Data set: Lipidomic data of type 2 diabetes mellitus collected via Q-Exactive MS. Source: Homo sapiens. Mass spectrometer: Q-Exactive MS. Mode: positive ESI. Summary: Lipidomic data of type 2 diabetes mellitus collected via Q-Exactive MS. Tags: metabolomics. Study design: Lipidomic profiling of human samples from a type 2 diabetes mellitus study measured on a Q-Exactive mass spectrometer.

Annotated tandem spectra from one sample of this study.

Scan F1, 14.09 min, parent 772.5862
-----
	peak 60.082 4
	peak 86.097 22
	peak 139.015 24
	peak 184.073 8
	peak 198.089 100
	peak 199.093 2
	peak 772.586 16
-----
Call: Ion formula C43H83NO8P+; adduct and structure open. Confidence 0.99.
Structure candidates for C43H83NO8P [M]+, most likely first: CCCCCC=CCC=CCCCCCCCC(=O)OC(COC(=O)CCCCCCCCCCCCCCC)COP(=O)(OC)OCC[N+](C)(C)C (in silico) (0.16); something else (0.84)
Peaks: 772.586 C43H83NO8P+ (precursor); 198.089 C6H17NO4P+; 184.073 C5H15NO4P+; 139.015 C3H8O4P+; 86.097 C5H12N+; 60.082 C3H10N+

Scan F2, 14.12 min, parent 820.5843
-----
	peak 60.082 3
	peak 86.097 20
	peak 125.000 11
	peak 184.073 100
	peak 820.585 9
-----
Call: Ion formula C47H83NO8P+; adduct and structure open. Likely class: Glycerophospholipids. Confidence 0.99.
Peaks: 820.585 C47H83NO8P+ (precursor); 184.073 C5H15NO4P+; 125.000 C2H6O4P+; 86.097 C5H12N+

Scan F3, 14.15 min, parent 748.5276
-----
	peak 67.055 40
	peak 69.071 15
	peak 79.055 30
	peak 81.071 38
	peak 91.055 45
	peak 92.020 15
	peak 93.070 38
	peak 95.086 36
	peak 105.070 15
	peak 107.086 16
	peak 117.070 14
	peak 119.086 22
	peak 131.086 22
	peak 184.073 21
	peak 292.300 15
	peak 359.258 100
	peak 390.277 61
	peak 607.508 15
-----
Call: Ion formula C43H75NO7P+; adduct and structure open. Confidence 0.97.
Peaks: 390.277 C24H38O4+•; 359.258 C23H35O3+; 292.300 C20H38N+; 184.073 C5H15NO4P+; 131.086 C10H11+; 119.086 C9H11+; 117.070 C9H9+; 107.086 C8H11+; 105.070 C8H9+; 95.086 C7H11+; 93.070 C7H9+; 91.055 C7H7+; 81.071 C6H9+; 79.055 C6H7+; 69.071 C5H9+; 67.055 C5H7+

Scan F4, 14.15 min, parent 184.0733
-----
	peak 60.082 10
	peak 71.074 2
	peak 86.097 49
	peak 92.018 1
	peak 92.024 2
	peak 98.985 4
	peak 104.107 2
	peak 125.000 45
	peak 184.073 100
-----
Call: Ion formula C5H15NO4P+; adduct and structure open. Confidence 1.00.
Peaks: 184.073 C5H15NO4P+ (precursor); 125.000 C2H6O4P+ (C3H9N lost); 98.985 H4O4P+ (C5H11N lost); 86.097 C5H12N+ (H3PO4 lost); 60.082 C3H10N+

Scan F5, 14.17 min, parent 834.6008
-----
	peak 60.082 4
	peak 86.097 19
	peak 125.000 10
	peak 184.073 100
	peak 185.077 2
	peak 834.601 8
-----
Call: Level 3: PC 40:6 | C48H84NO8P | [M+H]+. Only the total of carbons and double bonds is known.
Peaks: 834.601 C48H85NO8P+ (precursor); 184.073 C5H15NO4P+; 125.000 C2H6O4P+; 86.097 C5H12N+; 60.082 C3H10N+

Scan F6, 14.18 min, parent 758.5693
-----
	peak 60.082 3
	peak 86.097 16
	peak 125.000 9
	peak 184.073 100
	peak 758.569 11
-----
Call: [M+H]+ of PC 34:2, C42H80NO8P (rule-based lipid annotation).
Peaks: 758.569 C42H81NO8P+ (precursor); 184.073 C5H15NO4P+; 125.000 C2H6O4P+; 86.097 C5H12N+

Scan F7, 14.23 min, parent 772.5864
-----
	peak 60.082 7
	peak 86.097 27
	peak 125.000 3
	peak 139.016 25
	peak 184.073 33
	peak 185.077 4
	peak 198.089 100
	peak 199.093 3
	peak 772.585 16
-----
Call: Ion formula C43H83NO8P+; adduct and structure open. Likely class: Glycerophospholipids. Confidence 0.99.
Structure candidates for C43H83NO8P [M]+, most likely first: CCCCCC=CCC=CCCCCCCCC(=O)OC(COC(=O)CCCCCCCCCCCCCCC)COP(=O)(OC)OCC[N+](C)(C)C (in silico) (0.16); something else (0.84)
Peaks: 772.585 C43H83NO8P+ (precursor); 198.089 C6H17NO4P+; 184.073 C5H15NO4P+; 139.016 C3H8O4P+; 86.097 C5H12N+; 60.082 C3H10N+

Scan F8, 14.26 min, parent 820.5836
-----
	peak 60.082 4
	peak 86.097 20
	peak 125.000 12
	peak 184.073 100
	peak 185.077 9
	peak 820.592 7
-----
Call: Ion formula C47H83NO8P+; adduct and structure open. Likely class: Glycerophospholipids. Confidence 0.99.
Peaks: 820.592 C47H83NO8P+ (precursor); 184.073 C5H15NO4P+; 125.000 C2H6O4P+; 86.097 C5H12N+

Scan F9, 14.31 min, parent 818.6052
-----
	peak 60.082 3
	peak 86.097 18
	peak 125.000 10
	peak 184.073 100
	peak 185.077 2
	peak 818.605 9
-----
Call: ether phosphatidylcholine; PC O-40:7; C48H84NO7P; [M+H]+.
Peaks: 818.605 C48H85NO7P+ (precursor); 184.073 C5H15NO4P+; 125.000 C2H6O4P+; 86.097 C5H12N+

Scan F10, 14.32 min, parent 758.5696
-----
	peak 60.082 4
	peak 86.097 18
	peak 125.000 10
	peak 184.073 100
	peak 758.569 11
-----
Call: phosphatidylcholine; PC 34:2; C42H80NO8P; [M+H]+.
Peaks: 758.569 C42H81NO8P+ (precursor); 184.073 C5H15NO4P+; 125.000 C2H6O4P+; 86.097 C5H12N+

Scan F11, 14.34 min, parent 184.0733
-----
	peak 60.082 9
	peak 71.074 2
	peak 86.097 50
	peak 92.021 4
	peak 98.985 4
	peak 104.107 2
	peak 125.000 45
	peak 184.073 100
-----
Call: Ion formula C5H15NO4P+; adduct and structure open. May be an in-source fragment. Confidence 1.00.
Peaks: 184.073 C5H15NO4P+ (precursor); 125.000 C2H6O4P+ (C3H9N lost); 98.985 H4O4P+ (C5H11N lost); 86.097 C5H12N+ (H3PO4 lost); 60.082 C3H10N+

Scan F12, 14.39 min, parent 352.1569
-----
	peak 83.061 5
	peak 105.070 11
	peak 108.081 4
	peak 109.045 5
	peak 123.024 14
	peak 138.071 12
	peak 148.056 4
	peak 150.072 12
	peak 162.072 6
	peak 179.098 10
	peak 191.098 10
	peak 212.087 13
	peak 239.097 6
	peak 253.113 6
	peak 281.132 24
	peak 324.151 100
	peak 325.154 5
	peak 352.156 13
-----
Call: Not annotated.

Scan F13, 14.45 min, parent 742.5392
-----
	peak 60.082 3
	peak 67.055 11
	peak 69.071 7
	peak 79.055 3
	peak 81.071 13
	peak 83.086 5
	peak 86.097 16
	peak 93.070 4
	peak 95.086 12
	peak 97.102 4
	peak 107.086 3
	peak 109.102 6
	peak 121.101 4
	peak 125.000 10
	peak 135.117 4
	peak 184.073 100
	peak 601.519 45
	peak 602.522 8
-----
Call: Ion formula C41H77NO8P+; adduct and structure open. Confidence 1.00.
Peaks: 184.073 C5H15NO4P+; 125.000 C2H6O4P+; 121.101 C9H13+; 109.102 C8H13+; 95.086 C7H11+; 93.070 C7H9+; 86.097 C5H12N+; 83.086 C6H11+; 81.071 C6H9+; 69.071 C5H9+; 67.055 C5H7+

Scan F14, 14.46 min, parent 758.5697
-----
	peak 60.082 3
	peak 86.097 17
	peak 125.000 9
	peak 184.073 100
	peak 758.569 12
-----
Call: PC 34:2, C42H80NO8P, [M+H]+; phosphatidylcholine by its class-specific fragments. Only the total of carbons and double bonds is known.
Peaks: 758.569 C42H81NO8P+ (precursor); 184.073 C5H15NO4P+; 125.000 C2H6O4P+; 86.097 C5H12N+

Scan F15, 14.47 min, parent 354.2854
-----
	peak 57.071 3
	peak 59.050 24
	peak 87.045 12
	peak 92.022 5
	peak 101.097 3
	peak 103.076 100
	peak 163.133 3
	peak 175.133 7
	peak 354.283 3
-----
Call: C17H40NO6+; most likely C17H36O6 as [M+NH4]+. No structure assigned. Likely class: Organooxygen compounds. Confidence 0.95.
Structure candidates for C17H36O6 [M+NH4]+, most likely first: CCCCOCCOCCOCOCCOCCOCCCC (0.42); something else (0.58)
Peaks: 354.283 C17H40NO6+ (precursor); 175.133 C9H19O3+; 103.076 C5H11O2+; 87.045 C4H7O2+; 59.050 C3H7O+

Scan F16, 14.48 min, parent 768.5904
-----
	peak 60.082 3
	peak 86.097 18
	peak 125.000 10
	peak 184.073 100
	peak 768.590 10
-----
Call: Level 3: PC O-36:4 | C44H82NO7P | [M+H]+.
Peaks: 768.590 C44H83NO7P+ (precursor); 184.073 C5H15NO4P+; 125.000 C2H6O4P+; 86.097 C5H12N+

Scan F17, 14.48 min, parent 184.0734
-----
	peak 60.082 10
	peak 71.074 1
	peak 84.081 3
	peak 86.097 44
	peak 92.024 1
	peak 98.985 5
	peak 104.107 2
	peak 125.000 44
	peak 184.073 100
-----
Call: Ion formula C5H15NO4P+; adduct and structure open. May be an in-source fragment. Confidence 1.00.
Peaks: 184.073 C5H15NO4P+ (precursor); 125.000 C2H6O4P+ (C3H9N lost); 98.985 H4O4P+ (C5H11N lost); 86.097 C5H12N+ (H3PO4 lost); 84.081 C5H10N+ (H5O4P lost); 60.082 C3H10N+

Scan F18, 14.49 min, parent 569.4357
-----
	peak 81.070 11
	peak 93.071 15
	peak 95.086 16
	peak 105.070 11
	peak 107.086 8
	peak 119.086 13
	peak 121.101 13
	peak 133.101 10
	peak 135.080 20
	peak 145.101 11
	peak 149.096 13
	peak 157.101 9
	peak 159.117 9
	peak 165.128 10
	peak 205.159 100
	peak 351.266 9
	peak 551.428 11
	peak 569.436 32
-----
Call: Ion formula C40H57O2+; adduct and structure open. Confidence 0.98.
Peaks: 569.436 C40H57O2+ (precursor); 551.428 C40H55O+ (H2O lost); 205.159 C14H21O+; 165.128 C11H17O+; 159.117 C12H15+; 157.101 C12H13+; 149.096 C10H13O+; 145.101 C11H13+; 135.080 C9H11O+; 133.101 C10H13+; 121.101 C9H13+; 119.086 C9H11+; 107.086 C8H11+; 105.070 C8H9+; 95.086 C7H11+; 93.071 C7H9+; 81.070 C6H9+

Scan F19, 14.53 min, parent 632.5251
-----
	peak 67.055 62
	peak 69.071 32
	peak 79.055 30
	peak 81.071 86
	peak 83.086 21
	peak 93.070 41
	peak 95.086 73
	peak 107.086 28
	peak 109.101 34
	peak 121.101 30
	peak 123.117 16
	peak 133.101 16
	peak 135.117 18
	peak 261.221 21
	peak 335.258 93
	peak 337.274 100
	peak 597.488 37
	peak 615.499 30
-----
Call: Level 3: DG 18:2_18:3 | C39H66O5 | [M+NH4]+.
Peaks: 615.499 C39H67O5+ (NH3 lost); 261.221 C18H29O+; 135.117 C10H15+; 133.101 C10H13+; 123.117 C9H15+; 121.101 C9H13+; 109.101 C8H13+; 107.086 C8H11+; 95.086 C7H11+; 93.070 C7H9+; 83.086 C6H11+; 81.071 C6H9+; 79.055 C6H7+; 69.071 C5H9+; 67.055 C5H7+

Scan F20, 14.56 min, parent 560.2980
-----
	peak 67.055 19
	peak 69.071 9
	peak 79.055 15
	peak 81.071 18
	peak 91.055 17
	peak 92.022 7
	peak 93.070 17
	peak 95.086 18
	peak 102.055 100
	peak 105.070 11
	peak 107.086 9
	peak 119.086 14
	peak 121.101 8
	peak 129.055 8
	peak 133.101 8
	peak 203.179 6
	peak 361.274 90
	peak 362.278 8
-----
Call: C27H47NO9P+; most likely C27H46NO9P as [M+H]+. No structure assigned. Confidence 0.95.
Peaks: 203.179 C15H23+; 133.101 C10H13+; 129.055 C6H9O3+; 121.101 C9H13+; 119.086 C9H11+; 107.086 C8H11+; 105.070 C8H9+; 102.055 C4H8NO2+; 95.086 C7H11+; 93.070 C7H9+; 91.055 C7H7+; 81.071 C6H9+; 79.055 C6H7+; 69.071 C5H9+; 67.055 C5H7+

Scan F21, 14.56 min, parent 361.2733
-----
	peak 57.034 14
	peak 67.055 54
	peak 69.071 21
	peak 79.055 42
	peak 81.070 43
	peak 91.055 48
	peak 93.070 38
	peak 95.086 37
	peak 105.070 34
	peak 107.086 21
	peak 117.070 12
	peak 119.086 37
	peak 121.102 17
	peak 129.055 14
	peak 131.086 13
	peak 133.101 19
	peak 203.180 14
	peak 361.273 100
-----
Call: Ion formula C23H37O3+; adduct and structure open. Confidence 1.00.
Peaks: 361.273 C23H37O3+ (precursor); 203.180 C15H23+; 133.101 C10H13+; 131.086 C10H11+; 129.055 C6H9O3+; 121.102 C9H13+; 119.086 C9H11+; 117.070 C9H9+; 107.086 C8H11+; 105.070 C8H9+; 95.086 C7H11+; 93.070 C7H9+; 91.055 C7H7+; 81.070 C6H9+; 79.055 C6H7+; 69.071 C5H9+; 67.055 C5H7+; 57.034 C3H5O+

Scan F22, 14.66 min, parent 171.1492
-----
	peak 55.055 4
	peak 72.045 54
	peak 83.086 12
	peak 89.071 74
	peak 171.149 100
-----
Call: C9H19N2O+; most likely C9H18N2O as [M+H]+. No structure assigned. Confidence 0.92.
Structure candidates for C9H18N2O [M+H]+, most likely first: 3-Cyclohexyl-1,1-dimethylurea, CN(C)C(=O)NC1CCCCC1 (0.28); something else (0.72)
Peaks: 171.149 C9H19N2O+ (precursor); 89.071 C3H9N2O+ (C6H10 lost); 83.086 C6H11+ (C3H8N2O lost); 72.045 C3H6NO+ (C6H13N lost); 55.055 C4H7+

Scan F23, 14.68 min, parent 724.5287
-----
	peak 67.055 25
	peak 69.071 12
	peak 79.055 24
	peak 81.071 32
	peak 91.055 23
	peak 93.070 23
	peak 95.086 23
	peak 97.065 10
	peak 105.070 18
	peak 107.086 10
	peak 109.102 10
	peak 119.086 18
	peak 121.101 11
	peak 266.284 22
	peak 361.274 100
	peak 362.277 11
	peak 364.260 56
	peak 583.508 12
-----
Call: [M+H]+ of PE O-36:5, C41H74NO7P. Confidence 0.98.
Peaks: 361.274 C23H37O3+; 266.284 C18H36N+; 121.101 C9H13+; 119.086 C9H11+; 109.102 C8H13+; 107.086 C8H11+; 105.070 C8H9+; 97.065 C6H9O+; 95.086 C7H11+; 93.070 C7H9+; 91.055 C7H7+; 81.071 C6H9+; 79.055 C6H7+; 69.071 C5H9+; 67.055 C5H7+

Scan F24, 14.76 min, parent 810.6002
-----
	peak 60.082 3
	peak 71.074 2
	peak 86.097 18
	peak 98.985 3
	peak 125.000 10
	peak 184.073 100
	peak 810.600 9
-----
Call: Level 3: PC 38:4 | C46H84NO8P | [M+H]+. Sum composition; the individual chains are not resolved.
Peaks: 810.600 C46H85NO8P+ (precursor); 184.073 C5H15NO4P+; 125.000 C2H6O4P+; 86.097 C5H12N+

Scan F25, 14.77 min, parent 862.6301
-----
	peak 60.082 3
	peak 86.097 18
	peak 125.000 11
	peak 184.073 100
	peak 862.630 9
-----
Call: phosphatidylcholine; PC 42:6; C50H88NO8P; [M+H]+.
Peaks: 862.630 C50H89NO8P+ (precursor); 184.073 C5H15NO4P+; 125.000 C2H6O4P+; 86.097 C5H12N+

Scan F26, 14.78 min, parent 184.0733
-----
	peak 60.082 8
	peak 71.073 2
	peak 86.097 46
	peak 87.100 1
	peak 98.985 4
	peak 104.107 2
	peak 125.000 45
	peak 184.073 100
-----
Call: Ion formula C5H15NO4P+; adduct and structure open. May be an in-source fragment. Confidence 1.00.
Peaks: 184.073 C5H15NO4P+ (precursor); 125.000 C2H6O4P+ (C3H9N lost); 98.985 H4O4P+ (C5H11N lost); 86.097 C5H12N+ (H3PO4 lost); 60.082 C3H10N+

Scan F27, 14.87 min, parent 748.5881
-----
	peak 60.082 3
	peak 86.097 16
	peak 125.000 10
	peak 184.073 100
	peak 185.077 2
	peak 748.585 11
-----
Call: [M+H]+ of PC 33:0, C41H82NO8P (rule-based lipid annotation). Sum composition; the individual chains are not resolved.
Peaks: 748.585 C41H83NO8P+ (precursor); 184.073 C5H15NO4P+; 125.000 C2H6O4P+; 86.097 C5H12N+

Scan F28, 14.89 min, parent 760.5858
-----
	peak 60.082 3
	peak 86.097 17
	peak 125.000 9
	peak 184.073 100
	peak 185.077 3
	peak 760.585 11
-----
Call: Level 3: PC 34:1 | C42H82NO8P | [M+H]+.
Peaks: 760.585 C42H83NO8P+ (precursor); 184.073 C5H15NO4P+; 125.000 C2H6O4P+; 86.097 C5H12N+

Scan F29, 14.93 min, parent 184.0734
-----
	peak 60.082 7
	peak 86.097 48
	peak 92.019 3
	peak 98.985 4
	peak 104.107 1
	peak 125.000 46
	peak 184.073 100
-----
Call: Ion formula C5H15NO4P+; adduct and structure open. May be an in-source fragment. Confidence 1.00.
Peaks: 184.073 C5H15NO4P+ (precursor); 125.000 C2H6O4P+ (C3H9N lost); 98.985 H4O4P+ (C5H11N lost); 86.097 C5H12N+ (H3PO4 lost); 60.082 C3H10N+
